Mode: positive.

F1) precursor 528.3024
over 30%	528.3026 [C24H42N5O8+ precursor]; 217.1183 [C9H17N2O4+]; 312.1926 [C15H26N3O4+]; 318.1663 [C13H24N3O6+]; 183.1494 [C10H19N2O+]; 211.1447 [C11H19N2O2+]
5 to 30%	313.1953; 510.2935 [C24H40N5O7+ (H2O lost)]; 201.1220; 86.0954 [C5H12N+]; 218.1242; 319.1664 [C17H23N2O4+]; 199.1075 [C9H15N2O3+]; 294.1830
Interpretation: Likely formula C24H41N5O8 ([M+H]+, ion C24H42N5O8+). Likely class: Polypeptides. Estimated probability 0.96. It comes off at 119 s.
Candidates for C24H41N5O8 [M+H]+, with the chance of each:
  CC(C)CC(NC(=O)C1CCCN1)C(=O)NC(C(=O)N1CCCC1C(=O)NC(C(=O)O)C(C)O)C(C)O (in silico) (0.13)
  CCC(C)C(NC(=O)C1CCCN1)C(=O)NC(C(=O)N1CCCC1C(=O)NC(C(=O)O)C(C)O)C(C)O (in silico) (0.05)
  something else (0.82)

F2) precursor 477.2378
over 30%	229.1553 [C11H21N2O3+]; 249.0904
5 to 30%	214.0536 [C9H12NO3S+]; 151.0627 [C8H9NO2+•]; 230.1568; 157.0971 [C7H13N2O2+]; 168.0666 [C8H10NO3+]; 150.0543 [C8H8NO2+]; 477.2375 [C20H37N4O7S+ precursor]
up to 5%	250.0939; 376.1919; 124.0388; 244.1302; 230.1152
Interpretation: Likely formula C20H36N4O7S ([M+H]+, ion C20H37N4O7S+). Likely class: Polypeptides. Estimated probability 0.91. It comes off at 112 s.
Candidates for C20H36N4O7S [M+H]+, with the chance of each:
  CCC(C)C(NC(=O)C1CCCN1C(=O)C(CCS(C)=O)NC(=O)C(N)C(C)O)C(=O)O (in silico) (0.08)
  CC(C)CC(NC(=O)C1CCCN1C(=O)C(CCS(C)=O)NC(=O)C(N)C(C)O)C(=O)O (in silico) (0.03)
  something else (0.89)

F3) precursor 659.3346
over 30%	659.3335 [C27H47N8O11+ precursor]
5 to 30%	390.1605 [C14H24N5O8+]; 171.1132 [C8H15N2O2+]; 512.2800; 384.2247; 258.1089; 642.3077 [C27H44N7O11+ (NH3 lost)]; 276.1199; 243.1083; 86.0960 [C5H12N+]; 259.0933; 226.0804
up to 5%	132.0765 [C4H10N3O2+]; 241.0820
Interpretation: Likely formula C27H46N8O11 ([M+H]+, ion C27H47N8O11+). Likely class: Polypeptides. Estimated probability 0.93. It comes off at 110 s.

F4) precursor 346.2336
over 30%	199.1808 [C11H23N2O+ (C5H9NO4 lost)]; 86.0960 [C5H12N+]; 227.1769
5 to 30%	233.1503 [C10H21N2O4+ (C6H11NO lost)]; 120.0657 [C4H10NO3+]; 197.1287 [C10H17N2O2+ (C6H15NO3 lost)]; 200.1836; 199.1471 [C15H19+ (CH13N3O5 lost)]; 84.0807 [C5H10N+]; 116.0676; 205.1005; 215.1403 [C10H19N2O3+ (C6H13NO2 lost)]
up to 5%	136.0785; 243.1338
Interpretation: Likely formula C16H31N3O5 ([M+H]+, ion C16H32N3O5+). Estimated probability 0.95. It comes off at 115 s.

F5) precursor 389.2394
over 30%	86.0967 [C5H12N+]; 270.1802 [C13H24N3O3+ (C4H9NO3 lost)]; 129.1021 [C6H13N2O+]; 219.1358; 171.1124 [C8H15N2O2+]; 157.0980 [C7H13N2O2+]; 276.1601 [C16H22NO3+ (CH11N3O3 lost)]; 120.0649 [C4H10NO3+]; 389.2405 [C17H33N4O6+ precursor]
5 to 30%	229.1570 [C14H19N3+•]; 143.1162; 242.1904; 225.1588 [C12H21N2O2+ (C5H12N2O4 lost)]; 201.1256 [C12H15N3+•]
Interpretation: Likely formula C17H32N4O6 ([M+H]+, ion C17H33N4O6+). Likely class: Polypeptides. Estimated probability 0.98. It comes off at 110 s.

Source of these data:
Source: Escherichia coli
Acquired on: maXis 4G
Preparation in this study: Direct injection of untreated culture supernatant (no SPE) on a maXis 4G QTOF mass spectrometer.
Extract: untreated, no SPE
Setting: American Gut bloom isolates
Material: culture supernatant
Method: direct injection, maXis 4G
Title: AMG Bloom Attack untreated supernatant
Tags: bloom, bacteria, cultures
Accession: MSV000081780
